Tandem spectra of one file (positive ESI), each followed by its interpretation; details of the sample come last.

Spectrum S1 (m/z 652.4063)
strong (>30%): 412.3198 [C27H42NO2+] 430.3327 [C27H44NO3+] 592.3851 [C33H54NO8+ loss of C2H4O2] 593.3869 652.4058 [C35H58NO10+ precursor]
medium (5-30%): 255.2111 [C19H27+] 273.2205 [C19H29O+] 274.2207 383.2939 [C26H39O2+] 384.2964 413.3239 431.3341 472.3426 [C29H46NO4+] 490.3541 [C29H48NO5+] 594.3896 634.3925 [C35H56NO9+ loss of H2O]
weak (<5%): 161.1320 165.0907 473.3457 574.3677
Assignment: Ion C35H58NO10+, likely [M+H]+ of C35H57NO10; structure open. Class: Steroids and steroid derivatives. Retention 4.0 min.
Ranked candidates for C35H57NO10 [M+H]+: CC(=O)OC1CC(CO)CNC12OC1CC3C4CCC5CC(OC6OC(CO)C(O)C(O)C6O)CCC5(C)C4CCC3(C)C1C2C (in silico) 0.15 | none of these 0.85

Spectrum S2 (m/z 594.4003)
strong (>30%): 255.2100 [C19H27+] 576.3896 [C33H54NO7+ loss of H2O] 577.3924
medium (5-30%): 256.2155 273.2223 [C19H29O+] 435.2747 [C25H39O6+] 578.3912 594.4041 [C33H56NO8+ precursor]
weak (<5%): 147.1156 149.0950 161.1308 436.2784 592.3824
Assignment: Ion C33H56NO8+, likely [M+H]+ of C33H55NO8; structure open. Class: Steroids and steroid derivatives. Retention 4.1 min.
Ranked candidates for C33H55NO8 [M+H]+: CC1CNC2(OC3CC4C5CCC6CC(OC7OC(CO)C(O)C(O)C7O)CCC6(C)C5CCC4(C)C3C2C)C(O)C1 (in silico) 0.18 | none of these 0.82

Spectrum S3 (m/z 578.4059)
strong (>30%): 578.4062 [C33H56NO7+ precursor]
medium (5-30%): 161.1343 255.2116 [C19H27+] 560.3929 [C33H54NO6+ loss of H2O]
weak (<5%): 147.1164 [C11H15+] 561.3952
Assignment: The ion is C33H56NO7+. Class: Steroids and steroid derivatives. Retention 4.5 min.
Ranked candidates: CC1CCC2(NC1)OC1CC3C4CCC5CC(OC6OC(CO)C(O)C(O)C6O)CCC5(C)C4CCC3(C)C1C2C as [M+H]+ 0.36 | Capsicastrine, CC1CCC(C(C)C2C(O)CC3C4CC=C5CC(OC6OC(CO)C(O)C(O)C6O)CCC5(C)C4CCC32C)NC1 as [M+H]+ 0.14 | Jurubin, CC(CCC1(O)OC2CC3C4CCC5CC(N)CCC5(C)C4CCC3(C)C2C1C)COC1OC(CO)C(O)C(O)C1O as [M+H-H2O]+ 0.14 | CCCCCCC(C)(O)C1CCC2C3CC(OC(C)=O)C4CC(OC(=O)NCC(=O)OC)CCC4(C)C3CCC21C as [M+H]+ 0.04 | none of these 0.32

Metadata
Sample origin: Solanum lycopersicum
Mass spectrometer: maXis
Preparation in this study: Ethanol-water (19:1) extraction of frozen solid tomato; C18 reverse-phase UHPLC on Bruker maXis Impact, positive ESI, MS and MS/MS.
Run details: strain: cherry tomato; treatment: fresh; method: C18 reverse phase, positive ESI, maXis Impact; extract: ethanol-water (19:1); material: tomato fruit; setting: Grocery store; organic: yes
Study: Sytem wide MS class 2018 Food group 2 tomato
